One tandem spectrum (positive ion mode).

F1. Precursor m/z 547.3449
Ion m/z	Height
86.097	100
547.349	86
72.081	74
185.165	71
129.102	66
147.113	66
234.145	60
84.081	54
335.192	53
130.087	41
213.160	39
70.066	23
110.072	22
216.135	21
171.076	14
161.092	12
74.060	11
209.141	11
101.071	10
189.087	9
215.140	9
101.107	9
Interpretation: Likely formula C24H46N6O8 ([M+H]+, ion C24H47N6O8+). (p = 0.96). tR 0.6 min.
Peak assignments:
- 547.349 C24H47N6O8+ (precursor)
- 335.192 C13H27N4O6+
- 234.145 C9H20N3O4+
- 216.135 C9H18N3O3+
- 215.140 C10H19N2O3+
- 213.160 C11H21N2O2+
- 209.141 C10H17N4O+
- 189.087 C7H13N2O4+
- 185.165 C10H21N2O+
- 171.076 C7H11N2O3+
- 161.092 C6H13N2O3+
- 147.113 C6H15N2O2+
- 130.087 C6H12NO2+
- 110.072 C5H8N3+
- 101.107 C5H13N2+
- 101.071 C4H9N2O+
- 86.097 C5H12N+
- 84.081 C5H10N+
- 74.060 C3H8NO+
- 72.081 C4H10N+
- 70.066 C4H8N+

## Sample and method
Species: Mus musculus
Instrument: Q Exactive
Material: caecum
Method: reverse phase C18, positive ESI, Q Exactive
Extract: methanol-water (1:1)
Project: ABX 3D Mouse Plates 1-16
